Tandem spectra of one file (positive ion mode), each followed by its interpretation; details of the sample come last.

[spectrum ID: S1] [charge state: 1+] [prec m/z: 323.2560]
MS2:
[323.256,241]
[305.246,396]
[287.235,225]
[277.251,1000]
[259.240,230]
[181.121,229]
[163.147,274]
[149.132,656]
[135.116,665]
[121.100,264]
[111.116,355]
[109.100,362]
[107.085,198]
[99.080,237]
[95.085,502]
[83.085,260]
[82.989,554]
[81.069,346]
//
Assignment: Ion C20H35O3+, likely [M+H]+ of C20H34O3; structure open. Retention time: 597 s.
Possible structures for C20H34O3 [M+H]+ (probability): Imbricatolic Acid, C=C1CCC2C(C)(C(=O)O)CCCC2(C)C1CCC(C)CCO: 13%; other: 87%
Peak formulas, by exact mass: 323.256 precursor; 305.246 C20H33O2+ loss of H2O; 287.235 C20H31O+ loss of 2 H2O; 277.251 C19H33O+ loss of CH2O2; 259.240 C19H31+ loss of CH2O2 + H2O; 181.121 C11H17O2+; 163.147 C12H19+; 149.132 C11H17+; 135.116 C10H15+; 121.100 C9H13+; 111.116 C8H15+; 109.100 C8H13+; 107.085 C8H11+; 99.080 C6H11O+; 95.085 C7H11+; 83.085 C6H11+; 81.069 C6H9+

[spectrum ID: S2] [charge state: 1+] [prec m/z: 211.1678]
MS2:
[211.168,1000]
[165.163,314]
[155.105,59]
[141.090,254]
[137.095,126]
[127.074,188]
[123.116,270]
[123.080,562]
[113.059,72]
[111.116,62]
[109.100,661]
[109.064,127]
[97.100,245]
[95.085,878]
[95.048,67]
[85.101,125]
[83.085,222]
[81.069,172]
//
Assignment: Ion C13H23O2+, likely [M+H]+ of C13H22O2; structure open. Retention time: 598 s.
Peak formulas, by exact mass: 211.168 precursor; 165.163 C12H21+ loss of CH2O2; 155.105 C9H15O2+ loss of C4H8; 141.090 C8H13O2+ loss of C5H10; 137.095 C9H13O+ loss of C4H10O; 127.074 C7H11O2+ loss of C6H12; 123.116 C9H15+ loss of C4H8O2; 123.080 C8H11O+ loss of C5H12O; 113.059 C6H9O2+ loss of C7H14; 111.116 C8H15+; 109.100 C8H13+; 109.064 C7H9O+; 97.100 C7H13+; 95.085 C7H11+; 95.048 C6H7O+; 85.101 C6H13+; 83.085 C6H11+; 81.069 C6H9+

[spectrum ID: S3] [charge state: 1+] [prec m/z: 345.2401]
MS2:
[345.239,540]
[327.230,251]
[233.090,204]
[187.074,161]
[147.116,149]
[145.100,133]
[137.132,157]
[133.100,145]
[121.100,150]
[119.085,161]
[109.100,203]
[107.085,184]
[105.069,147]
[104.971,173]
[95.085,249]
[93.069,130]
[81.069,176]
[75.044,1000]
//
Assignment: The ion is C22H33O3+. Retention time: 598 s.
Peak formulas, by exact mass: 345.239 precursor; 327.230 C22H31O2+ loss of H2O; 187.074 C12H11O2+; 147.116 C11H15+; 145.100 C11H13+; 137.132 C10H17+; 133.100 C10H13+; 121.100 C9H13+; 119.085 C9H11+; 109.100 C8H13+; 107.085 C8H11+; 105.069 C8H9+; 95.085 C7H11+; 93.069 C7H9+; 81.069 C6H9+; 75.044 C3H7O2+

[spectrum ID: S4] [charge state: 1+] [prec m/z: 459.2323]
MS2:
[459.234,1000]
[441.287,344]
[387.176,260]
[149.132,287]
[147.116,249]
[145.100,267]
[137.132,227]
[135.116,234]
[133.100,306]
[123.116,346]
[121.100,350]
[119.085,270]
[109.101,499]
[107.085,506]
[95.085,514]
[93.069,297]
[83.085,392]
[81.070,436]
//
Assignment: Ion C24H36NaO7+, likely [M+Na]+ of C24H36O7; structure open. Retention time: 601 s.
Peak formulas, by exact mass: 459.234 precursor; 387.176 C20H28NaO6+ loss of C4H8O; 149.132 C11H17+; 147.116 C11H15+; 145.100 C11H13+; 137.132 C10H17+; 135.116 C10H15+; 133.100 C10H13+; 123.116 C9H15+; 121.100 C9H13+; 119.085 C9H11+; 109.101 C8H13+; 107.085 C8H11+; 95.085 C7H11+; 93.069 C7H9+; 83.085 C6H11+; 81.070 C6H9+

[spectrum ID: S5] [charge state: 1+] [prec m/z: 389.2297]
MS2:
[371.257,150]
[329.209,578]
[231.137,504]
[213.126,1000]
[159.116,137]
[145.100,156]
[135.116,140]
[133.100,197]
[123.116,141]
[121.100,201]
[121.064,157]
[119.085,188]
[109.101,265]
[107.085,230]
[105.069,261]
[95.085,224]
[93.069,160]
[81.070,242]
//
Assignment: Ion C23H33O5+, likely [M+H]+ of C23H32O5; structure open. Retention time: 602 s.
Peak formulas, by exact mass: 329.209 C21H29O3+ loss of C2H4O2; 231.137 C15H19O2+; 213.126 C15H17O+; 159.116 C12H15+; 145.100 C11H13+; 135.116 C10H15+; 133.100 C10H13+; 123.116 C9H15+; 121.100 C9H13+; 121.064 C8H9O+; 119.085 C9H11+; 109.101 C8H13+; 107.085 C8H11+; 105.069 C8H9+; 95.085 C7H11+; 93.069 C7H9+; 81.070 C6H9+

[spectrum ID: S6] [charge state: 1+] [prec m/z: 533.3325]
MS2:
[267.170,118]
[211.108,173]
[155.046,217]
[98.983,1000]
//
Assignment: The ion is C24H55O8P2+. Retention time: 605 s.
Possible structures for C12H27O4P [2M+H]+ (probability): Tributyl phosphate, CCCCOP(=O)(OCCCC)OCCCC: 30%; Triisobutyl phosphate, CC(C)COP(=O)(OCC(C)C)OCC(C)C: 9%; other: 61%
Peak formulas, by exact mass: 267.170 C12H28O4P+; 211.108 C8H20O4P+; 155.046 C4H12O4P+; 98.983 H4O4P+

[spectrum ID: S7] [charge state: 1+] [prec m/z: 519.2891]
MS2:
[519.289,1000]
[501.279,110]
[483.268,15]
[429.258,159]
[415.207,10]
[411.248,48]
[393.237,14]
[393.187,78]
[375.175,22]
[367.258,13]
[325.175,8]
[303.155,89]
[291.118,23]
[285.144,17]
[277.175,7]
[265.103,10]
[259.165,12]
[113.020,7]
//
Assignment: Ion C27H44NaO8+, likely [M+Na]+ of C27H44O8; structure open. Retention time: 608 s.
Peak formulas, by exact mass: 519.289 precursor; 501.279 C27H42NaO7+ loss of H2O; 429.258 C24H38NaO5+ loss of C3H6O3; 415.207 C22H32NaO6+; 411.248 C24H36NaO4+; 393.187 C19H30NaO7+; 375.175 C19H28NaO6+; 367.258 C23H36NaO2+; 325.175 C19H26NaO3+; 303.155 C16H24NaO4+; 291.118 C14H20NaO5+; 285.144 C16H22NaO3+; 277.175 C15H26NaO3+; 265.103 C12H18NaO5+; 259.165 C15H24NaO2+; 113.020 C3H6NaO3+

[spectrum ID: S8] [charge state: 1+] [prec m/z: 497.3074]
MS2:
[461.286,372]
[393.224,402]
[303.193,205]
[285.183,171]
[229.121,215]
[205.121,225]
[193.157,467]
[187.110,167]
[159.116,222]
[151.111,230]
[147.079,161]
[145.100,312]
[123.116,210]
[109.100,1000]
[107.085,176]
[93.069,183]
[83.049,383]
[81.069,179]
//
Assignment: The ion is C27H45O8+. Retention time: 608 s.
Peak formulas, by exact mass: 461.286 C27H41O6+ loss of 2 H2O; 393.224 C22H33O6+; 303.193 C19H27O3+; 229.121 C15H17O2+; 205.121 C13H17O2+; 193.157 C13H21O+; 187.110 C13H15O+; 159.116 C12H15+; 151.111 C10H15O+; 147.079 C10H11O+; 145.100 C11H13+; 123.116 C9H15+; 109.100 C8H13+; 107.085 C8H11+; 93.069 C7H9+; 83.049 C5H7O+; 81.069 C6H9+

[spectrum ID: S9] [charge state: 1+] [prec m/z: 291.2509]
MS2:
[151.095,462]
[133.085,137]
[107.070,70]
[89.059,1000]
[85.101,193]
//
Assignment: Ion C16H35O4+, likely [M+H]+ of C16H34O4; structure open. Retention time: 610 s.
Possible structures for C16H34O4 [M+H]+ (probability): 2-[2-(2-decoxyethoxy)ethoxy]ethanol, CCCCCCCCCCOCCOCCOCCO: 30%; 2-[2-[2-(8-methylnonoxy)ethoxy]ethoxy]ethanol, CC(C)CCCCCCCOCCOCCOCCO: 16%; 2-[2-[2-(7-methylnonoxy)ethoxy]ethoxy]ethanol, CCC(C)CCCCCCOCCOCCOCCO: 6%; 2-[2-[2-(3-methylnonoxy)ethoxy]ethoxy]ethanol, CCCCCCC(C)CCOCCOCCOCCO: 6%; other: 42%
Peak formulas, by exact mass: 151.095 C6H15O4+; 107.070 C4H11O3+; 85.101 C6H13+

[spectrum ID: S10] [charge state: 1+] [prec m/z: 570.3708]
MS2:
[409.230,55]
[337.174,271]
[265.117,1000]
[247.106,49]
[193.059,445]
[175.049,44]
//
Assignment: No annotation. Retention time: 610 s.

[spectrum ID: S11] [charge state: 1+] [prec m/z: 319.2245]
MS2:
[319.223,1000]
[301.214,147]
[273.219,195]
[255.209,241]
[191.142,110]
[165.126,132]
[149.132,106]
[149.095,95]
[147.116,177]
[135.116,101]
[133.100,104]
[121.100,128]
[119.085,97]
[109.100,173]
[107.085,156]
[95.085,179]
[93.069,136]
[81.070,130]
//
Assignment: The ion is C20H31O3+. Retention time: 614 s.
Peak formulas, by exact mass: 319.223 precursor; 301.214 C20H29O2+ loss of H2O; 273.219 C19H29O+ loss of CH2O2; 255.209 C19H27+ loss of CH2O2 + H2O; 191.142 C13H19O+; 165.126 C11H17O+; 149.132 C11H17+; 149.095 C10H13O+; 147.116 C11H15+; 135.116 C10H15+; 133.100 C10H13+; 121.100 C9H13+; 119.085 C9H11+; 109.100 C8H13+; 107.085 C8H11+; 95.085 C7H11+; 93.069 C7H9+; 81.070 C6H9+

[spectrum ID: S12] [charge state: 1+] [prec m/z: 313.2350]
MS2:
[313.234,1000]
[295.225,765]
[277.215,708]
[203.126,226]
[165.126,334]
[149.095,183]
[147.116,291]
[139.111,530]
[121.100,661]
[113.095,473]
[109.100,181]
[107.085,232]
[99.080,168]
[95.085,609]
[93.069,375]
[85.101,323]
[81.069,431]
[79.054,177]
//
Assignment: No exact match. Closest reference: FA 18:2;O3 ([M+H-H2O]+ 311.2217), shifted by +2.0157 (+H2). (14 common, 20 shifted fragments) That gives C18H33O4+. The formula is firmer than the structure. Retention time: 614 s.
Peak formulas, by exact mass: 313.234 precursor; 295.225 C18H31O3+ loss of H2O; 277.215 C18H29O2+ loss of 2 H2O; 165.126 C11H17O+; 149.095 C10H13O+; 147.116 C11H15+; 139.111 C9H15O+; 121.100 C9H13+; 113.095 C7H13O+; 109.100 C8H13+; 107.085 C8H11+; 99.080 C6H11O+; 95.085 C7H11+; 93.069 C7H9+; 85.101 C6H13+; 81.069 C6H9+; 79.054 C6H7+

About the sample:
Source given for the study: environmental samples
Mass spectrometer: Q Exactive
Setting: BEAST 2018 mesocosm experiment
Material: sea spray aerosol
Time: time point A
Bloom: 2
Dataset: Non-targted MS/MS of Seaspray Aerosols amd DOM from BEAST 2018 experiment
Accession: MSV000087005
